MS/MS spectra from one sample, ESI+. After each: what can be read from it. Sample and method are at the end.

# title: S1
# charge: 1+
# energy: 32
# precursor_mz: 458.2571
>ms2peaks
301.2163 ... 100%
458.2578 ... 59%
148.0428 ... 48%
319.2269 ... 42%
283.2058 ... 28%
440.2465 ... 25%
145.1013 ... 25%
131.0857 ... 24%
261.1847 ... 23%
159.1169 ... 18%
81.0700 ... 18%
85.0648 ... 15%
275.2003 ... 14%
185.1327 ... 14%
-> Composition C23H40NO6S+; not identified further. Elutes at 551 s.
Assigned peaks: 458.2578 C23H40NO6S+ (precursor); 440.2465 C23H38NO5S+ loss of H2O; 319.2269 C20H31O3+ loss of C3H9NO3S; 301.2163 C20H29O2+ loss of C3H11NO4S; 283.2058 C20H27O+ loss of C3H13NO5S; 275.2003 C18H27O2+ loss of C5H13NO4S; 261.1847 C17H25O2+ loss of C6H15NO4S; 185.1327 C14H17+; 159.1169 C12H15+; 148.0428 C5H10NO2S+; 145.1013 C11H13+; 131.0857 C10H11+; 85.0648 C5H9O+; 81.0700 C6H9+

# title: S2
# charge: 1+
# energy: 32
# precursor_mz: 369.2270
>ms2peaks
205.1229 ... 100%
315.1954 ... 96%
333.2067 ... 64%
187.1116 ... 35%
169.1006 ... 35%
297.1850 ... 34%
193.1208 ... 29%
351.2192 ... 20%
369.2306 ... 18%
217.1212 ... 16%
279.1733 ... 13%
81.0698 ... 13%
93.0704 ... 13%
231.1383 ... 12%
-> Composition C20H33O6+; not identified further. Elutes at 571 s.
Assigned peaks: 369.2306 C20H33O6+ (precursor); 333.2067 C20H29O4+ loss of 2 H2O; 315.1954 C20H27O3+ loss of 3 H2O; 297.1850 C20H25O2+ loss of H8O4; 205.1229 C13H17O2+ loss of C7H16O4; 187.1116 C13H15O+ loss of C7H18O5; 169.1006 C13H13+; 93.0704 C7H9+; 81.0698 C6H9+

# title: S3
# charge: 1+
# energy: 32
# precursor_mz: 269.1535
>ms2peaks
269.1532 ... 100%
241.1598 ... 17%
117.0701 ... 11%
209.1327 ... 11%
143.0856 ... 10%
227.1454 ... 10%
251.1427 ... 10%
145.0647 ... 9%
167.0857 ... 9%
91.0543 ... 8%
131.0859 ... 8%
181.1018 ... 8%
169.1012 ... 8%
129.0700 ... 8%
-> Composition C18H21O2+; not identified further. Elutes at 552 s.
Assigned peaks: 269.1532 C18H21O2+ (precursor); 251.1427 C18H19O+ loss of H2O; 241.1598 C17H21O+ loss of CO; 209.1327 C16H17+ loss of C2H4O2; 181.1018 C14H13+ loss of C4H8O2; 169.1012 C13H13+ loss of C5H8O2; 167.0857 C13H11+ loss of C5H10O2; 145.0647 C10H9O+ loss of C8H12O; 143.0856 C11H11+ loss of C7H10O2; 131.0859 C10H11+ loss of C8H10O2; 129.0700 C10H9+ loss of C8H12O2; 117.0701 C9H9+ loss of C9H12O2; 91.0543 C7H7+ loss of C11H14O2

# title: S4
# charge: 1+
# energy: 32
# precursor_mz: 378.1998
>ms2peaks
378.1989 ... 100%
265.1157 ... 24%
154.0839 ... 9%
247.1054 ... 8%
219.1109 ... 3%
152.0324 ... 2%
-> Ion C17H29N3NaO5+, likely [M+Na]+ of C17H29N3O5; structure open. Elutes at 551 s.
Structure candidates for C17H29N3O5 [M+Na]+, most likely first: CC(C)CC(NC(=O)C(CC(C)C)NC(=O)C1CCC(=O)N1)C(=O)O (in silico) 0.05; CCC(C)C(NC(=O)C1CCC(=O)N1)C(=O)NC(CC(C)C)C(=O)O (in silico) 0.04; CCC(C)C(NC(=O)C(NC(=O)C1CCC(=O)N1)C(C)CC)C(=O)O (in silico) 0.03; CCC(C)C(NC(=O)C(CC(C)C)NC(=O)C1CCC(=O)N1)C(=O)O (in silico) 0.03; none of these 0.85
Assigned peaks: 378.1989 C17H29N3NaO5+ (precursor); 265.1157 C11H18N2NaO4+ loss of C6H11NO; 247.1054 C11H16N2NaO3+ loss of C6H13NO2; 219.1109 C10H16N2NaO2+ loss of C7H13NO3; 154.0839 C6H13NNaO2+; 152.0324 C5H7NNaO3+

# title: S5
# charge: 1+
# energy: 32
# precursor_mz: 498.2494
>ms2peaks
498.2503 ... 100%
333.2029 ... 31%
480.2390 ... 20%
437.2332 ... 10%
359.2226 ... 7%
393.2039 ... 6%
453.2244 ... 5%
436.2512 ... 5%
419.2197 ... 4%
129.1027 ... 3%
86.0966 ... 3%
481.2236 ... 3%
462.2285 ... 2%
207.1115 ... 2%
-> Ion C23H41NNaO7S+, likely [M+Na]+ of C23H41NO7S; structure open. Another ion of the same compound would help confirm this. Elutes at 563 s.
Assigned peaks: 498.2503 C23H41NNaO7S+ (precursor); 481.2236 C23H38NaO7S+ loss of NH3; 480.2390 C23H39NNaO6S+ loss of H2O; 437.2332 C22H38NaO5S+ loss of CH3NO2; 436.2512 C22H39NNaO4S+ loss of CH2O3; 333.2029 C18H30NaO4+ loss of C5H11NO3S; 86.0966 C5H12N+

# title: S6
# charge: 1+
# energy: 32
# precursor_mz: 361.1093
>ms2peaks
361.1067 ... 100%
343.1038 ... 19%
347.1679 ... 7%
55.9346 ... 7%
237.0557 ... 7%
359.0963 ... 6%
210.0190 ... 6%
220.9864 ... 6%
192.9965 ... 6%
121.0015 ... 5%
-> No annotation. Elutes at 563 s.

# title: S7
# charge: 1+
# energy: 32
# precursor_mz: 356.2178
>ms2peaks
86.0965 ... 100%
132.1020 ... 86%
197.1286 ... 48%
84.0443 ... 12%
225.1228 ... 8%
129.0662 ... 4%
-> Composition C17H30N3O5+; not identified further. Elutes at 551 s.
Assigned peaks: 225.1228 C11H17N2O3+ loss of C6H13NO2; 197.1286 C10H17N2O2+ loss of C7H13NO3; 132.1020 C6H14NO2+; 129.0662 C5H9N2O2+; 86.0965 C5H12N+; 84.0443 C4H6NO+

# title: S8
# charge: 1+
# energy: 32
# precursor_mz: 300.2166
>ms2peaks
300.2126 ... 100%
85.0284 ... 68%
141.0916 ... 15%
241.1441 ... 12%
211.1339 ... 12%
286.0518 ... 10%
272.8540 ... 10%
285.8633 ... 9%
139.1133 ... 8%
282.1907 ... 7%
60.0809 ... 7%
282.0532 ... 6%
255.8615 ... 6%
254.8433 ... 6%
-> Lipid: CAR 9:1 (C16H29NO4, [M+H]+). The chain is known only by its carbons and double bonds. Elutes at 568 s.
Assigned peaks: 241.1441 C13H21O4+ loss of C3H9N; 211.1339 C12H19O3+ loss of C4H11NO; 141.0916 C8H13O2+ loss of C8H17NO2; 85.0284 C4H5O2+; 60.0809 C3H10N+

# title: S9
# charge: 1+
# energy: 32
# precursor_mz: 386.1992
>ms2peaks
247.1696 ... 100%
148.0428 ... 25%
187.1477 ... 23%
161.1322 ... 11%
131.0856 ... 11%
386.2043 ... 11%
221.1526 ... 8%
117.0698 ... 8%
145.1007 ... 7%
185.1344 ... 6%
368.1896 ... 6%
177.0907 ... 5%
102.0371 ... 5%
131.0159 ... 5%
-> Ion C19H32NO5S+, likely [M+H]+ of C19H31NO5S; structure open. Elutes at 549 s.
Assigned peaks: 386.2043 C19H32NO5S+ (precursor); 368.1896 C19H30NO4S+ loss of H2O; 247.1696 C16H23O2+ loss of C3H9NO3S; 187.1477 C14H19+ loss of C5H13NO5S; 177.0907 C11H13O2+; 161.1322 C12H17+; 148.0428 C5H10NO2S+; 145.1007 C11H13+; 131.0856 C10H11+; 131.0159 C5H7O2S+; 117.0698 C9H9+; 102.0371 C4H8NS+

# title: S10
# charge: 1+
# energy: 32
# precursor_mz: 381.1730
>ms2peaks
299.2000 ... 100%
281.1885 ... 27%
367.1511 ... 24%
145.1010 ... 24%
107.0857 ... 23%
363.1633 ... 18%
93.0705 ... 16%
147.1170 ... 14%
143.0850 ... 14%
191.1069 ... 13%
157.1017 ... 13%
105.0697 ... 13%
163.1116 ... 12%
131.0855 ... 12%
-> Tentative composition C20H29O5S+. Elutes at 551 s.
Assigned peaks: 363.1633 C20H27O4S+ loss of H2O; 299.2000 C20H27O2+ loss of H2O3S; 191.1069 C12H15O2+ loss of C8H14O3S; 163.1116 C11H15O+; 157.1017 C12H13+; 147.1170 C11H15+; 145.1010 C11H13+; 143.0850 C11H11+; 131.0855 C10H11+; 107.0857 C8H11+; 105.0697 C8H9+; 93.0705 C7H9+

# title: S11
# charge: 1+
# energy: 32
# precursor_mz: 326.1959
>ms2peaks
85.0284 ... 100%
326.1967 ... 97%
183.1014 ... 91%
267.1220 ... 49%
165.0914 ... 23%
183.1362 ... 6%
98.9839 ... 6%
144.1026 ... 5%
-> Lipid: CAR 10:3;O (C17H27NO5, [M+H]+). Elutes at 569 s.
Assigned peaks: 326.1967 C17H28NO5+ (precursor); 267.1220 C14H19O5+ loss of C3H9N; 183.1014 C10H15O3+ loss of C7H13NO2; 165.0914 C10H13O2+ loss of C7H15NO3; 144.1026 C7H14NO2+ loss of C10H14O3; 85.0284 C4H5O2+

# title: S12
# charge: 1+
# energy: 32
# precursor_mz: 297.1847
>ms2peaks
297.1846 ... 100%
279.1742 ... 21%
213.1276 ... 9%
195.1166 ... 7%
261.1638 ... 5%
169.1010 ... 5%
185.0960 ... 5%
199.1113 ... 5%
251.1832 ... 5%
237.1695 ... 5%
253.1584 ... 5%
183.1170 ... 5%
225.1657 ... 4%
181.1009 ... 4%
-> Composition C20H25O2+; not identified further. Elutes at 570 s.
Assigned peaks: 297.1846 C20H25O2+ (precursor); 279.1742 C20H23O+ loss of H2O; 261.1638 C20H21+ loss of 2 H2O; 253.1584 C18H21O+ loss of C2H4O; 213.1276 C15H17O+ loss of C5H8O; 199.1113 C14H15O+ loss of C6H10O; 195.1166 C15H15+ loss of C5H10O2; 185.0960 C13H13O+ loss of C7H12O; 183.1170 C14H15+ loss of C6H10O2; 181.1009 C14H13+ loss of C6H12O2; 169.1010 C13H13+ loss of C7H12O2

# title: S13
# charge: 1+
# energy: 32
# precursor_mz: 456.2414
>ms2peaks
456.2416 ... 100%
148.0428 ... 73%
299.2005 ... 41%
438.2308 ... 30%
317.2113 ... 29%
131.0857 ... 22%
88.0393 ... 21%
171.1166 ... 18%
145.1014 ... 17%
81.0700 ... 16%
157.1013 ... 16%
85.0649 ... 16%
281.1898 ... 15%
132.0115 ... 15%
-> Composition C23H38NO6S+; not identified further. Elutes at 553 s.
Assigned peaks: 456.2416 C23H38NO6S+ (precursor); 438.2308 C23H36NO5S+ loss of H2O; 317.2113 C20H29O3+ loss of C3H9NO3S; 299.2005 C20H27O2+ loss of C3H11NO4S; 281.1898 C20H25O+ loss of C3H13NO5S; 171.1166 C13H15+; 157.1013 C12H13+; 148.0428 C5H10NO2S+; 145.1014 C11H13+; 132.0115 C4H6NO2S+; 131.0857 C10H11+; 88.0393 C3H6NO2+; 85.0649 C5H9O+; 81.0700 C6H9+

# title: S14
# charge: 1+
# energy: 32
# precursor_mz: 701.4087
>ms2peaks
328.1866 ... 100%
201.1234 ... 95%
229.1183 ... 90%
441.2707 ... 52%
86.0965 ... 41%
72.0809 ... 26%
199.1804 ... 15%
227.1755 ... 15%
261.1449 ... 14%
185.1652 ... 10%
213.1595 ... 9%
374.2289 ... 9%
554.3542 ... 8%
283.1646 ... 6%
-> Ion C32H57N6O11+, likely [M+H]+ of C32H56N6O11; structure open. Elutes at 565 s.
Assigned peaks: 374.2289 C17H32N3O6+; 328.1866 C15H26N3O5+; 283.1646 C14H23N2O4+; 261.1449 C11H21N2O5+; 229.1183 C10H17N2O4+; 227.1755 C12H23N2O2+; 213.1595 C11H21N2O2+; 201.1234 C9H17N2O3+; 199.1804 C11H23N2O+; 185.1652 C10H21N2O+; 86.0965 C5H12N+; 72.0809 C4H10N+

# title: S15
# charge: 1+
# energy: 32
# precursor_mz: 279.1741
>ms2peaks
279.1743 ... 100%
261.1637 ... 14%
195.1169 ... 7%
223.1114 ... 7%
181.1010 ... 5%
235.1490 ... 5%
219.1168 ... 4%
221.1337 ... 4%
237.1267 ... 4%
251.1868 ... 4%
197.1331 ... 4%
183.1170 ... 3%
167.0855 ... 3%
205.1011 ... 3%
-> Composition C20H23O+; not identified further. Elutes at 570 s.
Assigned peaks: 279.1743 C20H23O+ (precursor); 261.1637 C20H21+ loss of H2O; 237.1267 C17H17O+ loss of C3H6; 235.1490 C18H19+ loss of C2H4O; 223.1114 C16H15O+ loss of C4H8; 221.1337 C17H17+ loss of C3H6O; 219.1168 C17H15+ loss of C3H8O; 205.1011 C16H13+ loss of C4H10O; 197.1331 C15H17+ loss of C5H6O; 195.1169 C15H15+ loss of C5H8O; 183.1170 C14H15+ loss of C6H8O; 181.1010 C14H13+ loss of C6H10O; 167.0855 C13H11+ loss of C7H12O

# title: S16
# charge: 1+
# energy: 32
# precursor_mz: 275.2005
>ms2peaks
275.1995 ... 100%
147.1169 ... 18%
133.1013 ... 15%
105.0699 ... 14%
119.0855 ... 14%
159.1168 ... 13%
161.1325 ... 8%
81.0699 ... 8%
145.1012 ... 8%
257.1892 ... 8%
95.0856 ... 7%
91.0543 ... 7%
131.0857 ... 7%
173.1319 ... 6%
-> Composition C18H27O2+; not identified further. Class: Fatty Acyls. Elutes at 554 s.
Assigned peaks: 275.1995 C18H27O2+ (precursor); 257.1892 C18H25O+ loss of H2O; 173.1319 C13H17+ loss of C5H10O2; 161.1325 C12H17+ loss of C6H10O2; 159.1168 C12H15+ loss of C6H12O2; 147.1169 C11H15+ loss of C7H12O2; 145.1012 C11H13+ loss of C7H14O2; 133.1013 C10H13+ loss of C8H14O2; 131.0857 C10H11+ loss of C8H16O2; 119.0855 C9H11+ loss of C9H16O2; 105.0699 C8H9+ loss of C10H18O2; 95.0856 C7H11+ loss of C11H16O2; 91.0543 C7H7+ loss of C11H20O2; 81.0699 C6H9+ loss of C12H18O2

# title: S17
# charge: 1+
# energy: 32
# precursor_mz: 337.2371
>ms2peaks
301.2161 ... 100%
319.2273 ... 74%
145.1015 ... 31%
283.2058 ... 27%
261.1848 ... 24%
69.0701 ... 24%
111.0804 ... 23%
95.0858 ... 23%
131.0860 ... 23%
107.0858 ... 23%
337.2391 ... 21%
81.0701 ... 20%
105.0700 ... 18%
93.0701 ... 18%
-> Composition C20H33O4+; not identified further. Elutes at 554 s.
Assigned peaks: 337.2391 C20H33O4+ (precursor); 319.2273 C20H31O3+ loss of H2O; 301.2161 C20H29O2+ loss of 2 H2O; 283.2058 C20H27O+ loss of 3 H2O; 261.1848 C17H25O2+ loss of C3H8O2; 145.1015 C11H13+ loss of C9H20O4; 131.0860 C10H11+; 111.0804 C7H11O+; 107.0858 C8H11+; 105.0700 C8H9+; 95.0858 C7H11+; 93.0701 C7H9+; 81.0701 C6H9+; 69.0701 C5H9+

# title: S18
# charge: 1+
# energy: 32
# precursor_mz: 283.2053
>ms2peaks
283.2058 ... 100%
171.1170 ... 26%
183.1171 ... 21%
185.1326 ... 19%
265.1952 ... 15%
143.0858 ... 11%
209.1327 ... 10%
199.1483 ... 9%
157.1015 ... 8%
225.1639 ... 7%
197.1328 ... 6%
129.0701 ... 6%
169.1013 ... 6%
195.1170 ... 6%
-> Composition C20H27O+; not identified further. Elutes at 554 s.
Assigned peaks: 283.2058 C20H27O+ (precursor); 265.1952 C20H25+ loss of H2O; 225.1639 C17H21+ loss of C3H6O; 209.1327 C16H17+ loss of C4H10O; 199.1483 C15H19+ loss of C5H8O; 197.1328 C15H17+ loss of C5H10O; 195.1170 C15H15+ loss of C5H12O; 185.1326 C14H17+ loss of C6H10O; 183.1171 C14H15+ loss of C6H12O; 171.1170 C13H15+ loss of C7H12O; 169.1013 C13H13+ loss of C7H14O; 157.1015 C12H13+ loss of C8H14O; 143.0858 C11H11+ loss of C9H16O; 129.0701 C10H9+ loss of C10H18O

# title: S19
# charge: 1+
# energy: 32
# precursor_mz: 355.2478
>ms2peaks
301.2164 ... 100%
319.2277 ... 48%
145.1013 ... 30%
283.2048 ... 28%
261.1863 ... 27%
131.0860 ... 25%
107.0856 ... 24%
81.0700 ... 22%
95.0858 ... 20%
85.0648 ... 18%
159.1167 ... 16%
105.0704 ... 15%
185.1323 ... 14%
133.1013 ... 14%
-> Composition C20H35O5+; not identified further. Elutes at 554 s.
Structure candidates for C20H34O5 [M+H]+, most likely first: CC1CCC2(CO)C(C(=O)O)=CCCC2C1(C)CCC(CO)CCO 0.06; dinoprost, CCCCCC(O)C=CC1C(O)CC(O)C1CC=CCCCC(=O)O 0.05; none of these 0.89
Assigned peaks: 319.2277 C20H31O3+ loss of 2 H2O; 301.2164 C20H29O2+ loss of 3 H2O; 185.1323 C14H17+ loss of C6H18O5; 159.1167 C12H15+ loss of C8H20O5; 145.1013 C11H13+; 133.1013 C10H13+; 131.0860 C10H11+; 107.0856 C8H11+; 105.0704 C8H9+; 95.0858 C7H11+; 85.0648 C5H9O+; 81.0700 C6H9+

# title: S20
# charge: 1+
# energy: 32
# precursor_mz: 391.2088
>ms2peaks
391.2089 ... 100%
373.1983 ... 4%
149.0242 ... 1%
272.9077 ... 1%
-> Composition C20H32NaO6+; not identified further. Elutes at 562 s.
Assigned peaks: 391.2089 C20H32NaO6+ (precursor); 373.1983 C20H30NaO5+ loss of H2O; 149.0242 C8H5O3+

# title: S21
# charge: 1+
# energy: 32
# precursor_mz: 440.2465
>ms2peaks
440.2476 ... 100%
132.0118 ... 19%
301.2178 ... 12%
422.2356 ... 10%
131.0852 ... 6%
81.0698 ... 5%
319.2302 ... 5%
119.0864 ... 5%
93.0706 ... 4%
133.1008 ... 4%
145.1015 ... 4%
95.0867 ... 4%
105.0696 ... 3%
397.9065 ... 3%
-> Composition C23H38NO5S+; not identified further. Elutes at 563 s.
Assigned peaks: 440.2476 C23H38NO5S+ (precursor); 422.2356 C23H36NO4S+ loss of H2O; 319.2302 C17H35O3S+ loss of C6H3NO2; 145.1015 C11H13+; 133.1008 C10H13+; 132.0118 C4H6NO2S+; 131.0852 C10H11+; 119.0864 C9H11+; 105.0696 C8H9+; 93.0706 C7H9+; 81.0698 C6H9+

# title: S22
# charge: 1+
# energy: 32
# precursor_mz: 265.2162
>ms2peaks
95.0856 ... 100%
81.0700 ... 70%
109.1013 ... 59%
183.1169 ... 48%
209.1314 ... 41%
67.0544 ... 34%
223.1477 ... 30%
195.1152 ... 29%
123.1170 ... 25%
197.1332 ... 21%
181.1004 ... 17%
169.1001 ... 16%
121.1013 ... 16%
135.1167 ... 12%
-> Composition C17H29O2+; not identified further. Elutes at 555 s.
Assigned peaks: 135.1167 C10H15+ loss of C7H14O2; 123.1170 C9H15+ loss of C8H14O2; 121.1013 C9H13+ loss of C8H16O2; 109.1013 C8H13+ loss of C9H16O2; 95.0856 C7H11+ loss of C10H18O2; 81.0700 C6H9+ loss of C11H20O2; 67.0544 C5H7+ loss of C12H22O2

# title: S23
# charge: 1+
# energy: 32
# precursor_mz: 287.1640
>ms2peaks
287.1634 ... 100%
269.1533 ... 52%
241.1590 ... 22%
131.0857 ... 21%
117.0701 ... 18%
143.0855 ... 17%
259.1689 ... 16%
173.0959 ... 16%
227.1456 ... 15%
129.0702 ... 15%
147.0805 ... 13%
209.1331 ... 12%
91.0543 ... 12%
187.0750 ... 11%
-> Composition C18H23O3+; not identified further. Elutes at 551 s.
Assigned peaks: 287.1634 C18H23O3+ (precursor); 269.1533 C18H21O2+ loss of H2O; 259.1689 C17H23O2+ loss of CO; 241.1590 C17H21O+ loss of CH2O2; 209.1331 C16H17+ loss of C2H6O3; 187.0750 C12H11O2+ loss of C6H12O; 173.0959 C12H13O+ loss of C6H10O2; 147.0805 C10H11O+ loss of C8H12O2; 143.0855 C11H11+ loss of C7H12O3; 131.0857 C10H11+ loss of C8H12O3; 129.0702 C10H9+ loss of C8H14O3; 117.0701 C9H9+ loss of C9H14O3; 91.0543 C7H7+ loss of C11H16O3

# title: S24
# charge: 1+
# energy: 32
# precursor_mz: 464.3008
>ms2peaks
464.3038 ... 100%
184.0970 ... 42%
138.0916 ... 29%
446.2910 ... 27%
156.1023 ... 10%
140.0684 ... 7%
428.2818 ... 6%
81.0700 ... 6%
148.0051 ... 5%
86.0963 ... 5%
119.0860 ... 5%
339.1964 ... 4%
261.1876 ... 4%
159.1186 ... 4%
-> Composition C26H42NO6+; not identified further. Elutes at 562 s.
Assigned peaks: 464.3038 C26H42NO6+ (precursor); 446.2910 C26H40NO5+ loss of H2O; 184.0970 C9H14NO3+; 156.1023 C8H14NO2+; 138.0916 C8H12NO+; 119.0860 C9H11+; 86.0963 C5H12N+; 81.0700 C6H9+

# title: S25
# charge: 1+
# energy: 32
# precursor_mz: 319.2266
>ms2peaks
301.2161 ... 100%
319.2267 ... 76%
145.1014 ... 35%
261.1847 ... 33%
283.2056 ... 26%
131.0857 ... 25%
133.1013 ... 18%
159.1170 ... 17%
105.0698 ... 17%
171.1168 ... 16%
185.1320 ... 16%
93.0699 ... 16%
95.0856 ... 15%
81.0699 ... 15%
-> Composition C20H31O3+; not identified further. Elutes at 554 s.
Assigned peaks: 319.2267 C20H31O3+ (precursor); 301.2161 C20H29O2+ loss of H2O; 283.2056 C20H27O+ loss of 2 H2O; 261.1847 C17H25O2+ loss of C3H6O; 185.1320 C14H17+ loss of C6H14O3; 171.1168 C13H15+ loss of C7H16O3; 159.1170 C12H15+ loss of C8H16O3; 145.1014 C11H13+ loss of C9H18O3; 133.1013 C10H13+ loss of C10H18O3; 131.0857 C10H11+ loss of C10H20O3; 105.0698 C8H9+; 95.0856 C7H11+; 93.0699 C7H9+; 81.0699 C6H9+

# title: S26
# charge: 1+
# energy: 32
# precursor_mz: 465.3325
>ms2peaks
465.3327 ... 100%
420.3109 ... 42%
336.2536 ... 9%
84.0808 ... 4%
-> Tentative composition C26H45N2O5+. Elutes at 558 s.
Assigned peaks: 465.3327 C26H45N2O5+ (precursor); 420.3109 C25H42NO4+ loss of CH3NO; 336.2536 C20H34NO3+ loss of C6H11NO2; 84.0808 C5H10N+

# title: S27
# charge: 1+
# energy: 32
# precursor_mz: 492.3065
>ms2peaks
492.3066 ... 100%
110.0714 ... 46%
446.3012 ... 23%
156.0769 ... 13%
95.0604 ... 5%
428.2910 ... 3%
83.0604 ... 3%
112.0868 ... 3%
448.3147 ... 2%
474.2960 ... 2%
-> Ion C26H42N3O6+, likely [M+H]+ of C26H41N3O6; structure open. Class: Carboxylic acids and derivatives. Elutes at 571 s.
Structure candidates for C26H41N3O6 [M+H]+, most likely first: CCCCCC(O)C=CC1C(O)CC(=O)C1CCCCCCC(=O)NC(Cc1cnc[nH]1)C(=O)O (in silico) 0.13; CCCCCC(O)C=CC1C2CC(OO2)C1CCCCCCC(=O)NC(Cc1cnc[nH]1)C(=O)O (in silico) 0.03; none of these 0.84
Assigned peaks: 492.3066 C26H42N3O6+ (precursor); 474.2960 C26H40N3O5+ loss of H2O; 446.3012 C25H40N3O4+ loss of CH2O2; 428.2910 C25H38N3O3+ loss of CH2O2 + H2O; 156.0769 C6H10N3O2+; 112.0868 C5H10N3+; 110.0714 C5H8N3+; 95.0604 C5H7N2+; 83.0604 C4H7N2+

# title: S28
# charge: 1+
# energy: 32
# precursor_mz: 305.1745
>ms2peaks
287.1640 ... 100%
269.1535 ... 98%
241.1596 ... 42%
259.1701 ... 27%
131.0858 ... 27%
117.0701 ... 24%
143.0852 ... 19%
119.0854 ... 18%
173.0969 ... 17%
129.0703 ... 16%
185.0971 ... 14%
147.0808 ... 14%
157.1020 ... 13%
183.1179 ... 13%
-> Composition C18H25O4+; not identified further. Elutes at 550 s.
Assigned peaks: 287.1640 C18H23O3+ loss of H2O; 269.1535 C18H21O2+ loss of 2 H2O; 259.1701 C17H23O2+ loss of CH2O2; 241.1596 C17H21O+ loss of CH2O2 + H2O; 185.0971 C13H13O+ loss of C5H12O3; 183.1179 C14H15+ loss of C4H10O4; 173.0969 C12H13O+ loss of C6H12O3; 157.1020 C12H13+ loss of C6H12O4; 147.0808 C10H11O+ loss of C8H14O3; 143.0852 C11H11+ loss of C7H14O4; 131.0858 C10H11+ loss of C8H14O4; 129.0703 C10H9+ loss of C8H16O4; 119.0854 C9H11+ loss of C9H14O4; 117.0701 C9H9+ loss of C9H16O4

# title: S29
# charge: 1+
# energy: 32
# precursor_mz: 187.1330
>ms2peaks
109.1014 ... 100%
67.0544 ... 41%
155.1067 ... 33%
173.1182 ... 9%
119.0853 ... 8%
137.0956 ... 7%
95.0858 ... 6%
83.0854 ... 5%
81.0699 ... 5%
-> Ion C10H19O3+, likely [M+H]+ of C10H18O3; structure open. Elutes at 558 s.
Structure candidates for C10H18O3 [M+H]+, most likely first: Methyl 9-oxononanoate, COC(=O)CCCCCCCC=O 0.31; none of these 0.69
Assigned peaks: 173.1182 C9H17O3+ loss of CH2; 155.1067 C9H15O2+ loss of CH4O; 137.0956 C9H13O+ loss of CH6O2; 119.0853 C9H11+ loss of CH8O3; 109.1014 C8H13+ loss of C2H6O3; 95.0858 C7H11+ loss of C3H8O3; 83.0854 C6H11+ loss of C4H8O3; 81.0699 C6H9+ loss of C4H10O3; 67.0544 C5H7+ loss of C5H12O3

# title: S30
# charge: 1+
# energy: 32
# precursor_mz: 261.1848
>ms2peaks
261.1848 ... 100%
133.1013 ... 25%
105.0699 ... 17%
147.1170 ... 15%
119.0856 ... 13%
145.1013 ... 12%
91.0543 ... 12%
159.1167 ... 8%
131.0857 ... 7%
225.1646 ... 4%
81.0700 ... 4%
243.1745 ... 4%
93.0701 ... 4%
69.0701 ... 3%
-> Composition C17H25O2+; not identified further. Elutes at 554 s.
Assigned peaks: 261.1848 C17H25O2+ (precursor); 243.1745 C17H23O+ loss of H2O; 225.1646 C17H21+ loss of 2 H2O; 159.1167 C12H15+ loss of C5H10O2; 147.1170 C11H15+ loss of C6H10O2; 145.1013 C11H13+ loss of C6H12O2; 133.1013 C10H13+ loss of C7H12O2; 131.0857 C10H11+ loss of C7H14O2; 119.0856 C9H11+ loss of C8H14O2; 105.0699 C8H9+ loss of C9H16O2; 93.0701 C7H9+ loss of C10H16O2; 91.0543 C7H7+ loss of C10H18O2; 81.0700 C6H9+ loss of C11H16O2; 69.0701 C5H9+ loss of C12H16O2

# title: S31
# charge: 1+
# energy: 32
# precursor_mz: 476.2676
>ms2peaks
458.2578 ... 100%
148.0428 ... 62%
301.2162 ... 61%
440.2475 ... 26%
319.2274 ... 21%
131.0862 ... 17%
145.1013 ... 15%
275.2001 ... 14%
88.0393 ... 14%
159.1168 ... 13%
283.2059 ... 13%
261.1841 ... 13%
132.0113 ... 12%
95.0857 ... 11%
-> Ion C23H42NO7S+, likely [M+H]+ of C23H41NO7S; structure open. Elutes at 561 s.
Assigned peaks: 458.2578 C23H40NO6S+ loss of H2O; 440.2475 C23H38NO5S+ loss of 2 H2O; 319.2274 C20H31O3+ loss of C3H11NO4S; 301.2162 C20H29O2+ loss of C3H13NO5S; 283.2059 C20H27O+ loss of C3H15NO6S; 275.2001 C18H27O2+; 159.1168 C12H15+; 148.0428 C5H10NO2S+; 145.1013 C11H13+; 132.0113 C4H6NO2S+; 131.0862 C10H11+; 95.0857 C7H11+; 88.0393 C3H6NO2+

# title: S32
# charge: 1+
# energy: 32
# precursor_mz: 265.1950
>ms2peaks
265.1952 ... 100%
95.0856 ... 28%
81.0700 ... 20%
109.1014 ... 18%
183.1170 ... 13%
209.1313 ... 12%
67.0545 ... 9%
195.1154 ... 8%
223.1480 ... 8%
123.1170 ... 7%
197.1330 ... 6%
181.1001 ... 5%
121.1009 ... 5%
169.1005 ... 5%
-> Composition C20H25+; not identified further. Elutes at 556 s.
Assigned peaks: 265.1952 C20H25+ (precursor); 223.1480 C17H19+ loss of C3H6; 197.1330 C15H17+ loss of C5H8; 183.1170 C14H15+ loss of C6H10; 169.1005 C13H13+ loss of C7H12; 123.1170 C9H15+ loss of C11H10; 121.1009 C9H13+ loss of C11H12; 109.1014 C8H13+ loss of C12H12; 95.0856 C7H11+ loss of C13H14; 81.0700 C6H9+ loss of C14H16; 67.0545 C5H7+ loss of C15H18

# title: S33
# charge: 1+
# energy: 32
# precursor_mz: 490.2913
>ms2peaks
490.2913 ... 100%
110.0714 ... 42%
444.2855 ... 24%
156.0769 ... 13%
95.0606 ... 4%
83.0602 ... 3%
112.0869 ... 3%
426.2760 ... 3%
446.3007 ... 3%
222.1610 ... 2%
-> Ion C26H40N3O6+, likely [M+H]+ of C26H39N3O6; structure open. Elutes at 550 s.
Structure candidates for C26H39N3O6 [M+H]+, most likely first: O=C(CCCCCCC1C(=O)C=CC1C=CC(O)CCCCCO)NC(Cc1cnc[nH]1)C(=O)O (in silico) 0.09; CCCCCC(O)C=CC1C(O)CC(=O)C1CC=CCCCC(=O)NC(Cc1cnc[nH]1)C(=O)O (in silico) 0.04; none of these 0.87
Assigned peaks: 490.2913 C26H40N3O6+ (precursor); 446.3007 C25H40N3O4+ loss of CO2; 444.2855 C25H38N3O4+ loss of CH2O2; 426.2760 C25H36N3O3+ loss of CH2O2 + H2O; 222.1610 C12H20N3O+; 156.0769 C6H10N3O2+; 112.0869 C5H10N3+; 110.0714 C5H8N3+; 95.0606 C5H7N2+; 83.0602 C4H7N2+

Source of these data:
Source: Homo sapiens
Acquired on: Thermo Q Exactive HF-X Orbitrap
Material: seminal plasma
Clinical group: normal semen quality
Birth outcome: Live birth
Sample metadata: seminal quality: NSQ
Data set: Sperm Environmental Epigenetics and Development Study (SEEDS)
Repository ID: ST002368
